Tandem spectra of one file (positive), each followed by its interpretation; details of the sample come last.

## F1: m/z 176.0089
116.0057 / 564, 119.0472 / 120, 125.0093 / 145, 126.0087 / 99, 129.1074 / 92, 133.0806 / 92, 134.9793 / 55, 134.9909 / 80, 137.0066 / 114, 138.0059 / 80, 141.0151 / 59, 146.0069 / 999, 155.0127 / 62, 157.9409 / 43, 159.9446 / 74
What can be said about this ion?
Unknown. RT 2.5 min.

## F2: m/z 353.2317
83.0497 / 55 [C5H7O+], 101.0601 / 183 [C5H9O2+], 109.1031 / 60, 111.0436 / 160 [C6H7O2+], 119.0859 / 71 [C9H11+], 129.0543 / 160 [C6H9O3+], 131.0839 / 55, 155.0883 / 51, 157.1042 / 81, 181.0881 / 63, 189.1614 / 59, 193.0867 / 55 [C11H13O3+], 219.1418 / 63, 221.1264 / 60, 233.1540 / 70 [C15H21O2+], 299.2009 / 86 [C20H27O2+ (loss of 3 H2O)], 317.2104 / 439 [C20H29O3+ (loss of 2 H2O)], 335.1801 / 59, 335.2220 / 219 [C20H31O4+ (loss of H2O)], 336.2229 / 55, 351.1679 / 108, 353.2326 / 999 [precursor]
Which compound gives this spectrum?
Ion formula C20H33O5+; adduct and structure open. (p = 1.00). RT 2.6 min.

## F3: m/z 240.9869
84.9624 / 76, 111.1188 / 54, 116.9782 / 46 [C2H3FNaOS+], 118.9164 / 60, 156.9485 / 79, 159.9483 / 87, 162.9736 / 248, 164.1082 / 46, 170.9152 / 52, 180.9848 / 999 [C5H3FN2NaOS+ (loss of C2H4S)], 191.0368 / 73, 193.9719 / 68 [C6H5NNaOS2+ (loss of CH2FN)], 194.9646 / 54, 195.9659 / 46 [C6H4FNNaS2+ (loss of CH3NO)], 198.9957 / 357, 213.9788 / 57, 216.9334 / 60, 216.9725 / 49, 222.1205 / 49
Identity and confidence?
Ion formula C7H7FN2NaOS2+; adduct and structure open. (p = 0.92). RT 0.6 min.

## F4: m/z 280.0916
86.0971 / 58 [C5H12N+], 98.9206 / 33, 104.1075 / 234 [C5H14NO+ choline], 112.8928 / 21, 118.0868 / 21, 132.0776 / 36, 136.0473 / 31, 149.0095 / 21, 163.9826 / 27, 196.8726 / 33, 206.0558 / 34, 207.9851 / 31, 221.0185 / 934 [C5H11NaO6P+ (piece *CCOP(=O)([O-])OCC(O)CO)], 222.0221 / 59, 222.9929 / 19, 243.9710 / 20, 245.9607 / 44, 280.0916 / 999 [precursor]
Best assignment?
[M+Na]+ of C8H20NO6P: Glycero-3-phosphocholine, C[N+](C)(C)CCOP(=O)([O-])OCC(O)CO. Class: Glycerophospholipids. (p = 0.91). RT 0.3 min.
Chance of each structure for C8H20NO6P [M+Na]+: Glycero-3-phosphocholine, C[N+](C)(C)CCOP(=O)([O-])OCC(O)CO 91%; other 9%

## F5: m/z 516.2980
126.0216 / 390 [C2H8NO3S+], 133.1014 / 112 [C10H13+], 149.1333 / 93 [C11H17+], 175.1344 / 95, 199.1460 / 100, 206.7753 / 86, 319.2371 / 155, 337.2503 / 193, 355.2747 / 100, 356.2686 / 109, 414.2437 / 102 [C22H38O5S+•], 428.2259 / 100 [C25H34NO3S+ (loss of CH12O4)], 462.2650 / 668, 463.2708 / 164, 464.2614 / 117 [C26H40O5S+•], 479.8939 / 88, 480.2774 / 999 [C26H42NO5S+ (loss of 2 H2O)], 481.2834 / 262, 482.2720 / 235 [C26H42O6S+•], 498.2926 / 276, 503.2222 / 93, 513.9365 / 86
Which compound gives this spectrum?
Ion formula C26H46NO7S+; adduct and structure open. Class: Steroids and steroid derivatives. (p = 0.99). RT 2.5 min.
Chance of each structure for C26H45NO7S [M+H]+: taurohyocholic acid, CC(CCC(=O)NCCS(=O)(=O)O)C1CCC2C3C(O)C(O)C4CC(O)CCC4(C)C3CCC12C 15%; CC(CCC(=O)NCCS(=O)(=O)O)C1CCC2C3(O)CCC4CC(O)CCC4(C)C3CC(O)C12C 5%; other 80%

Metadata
Species: Mus musculus
MS platform: maXis
Health: autism spectrum disorder model
Project: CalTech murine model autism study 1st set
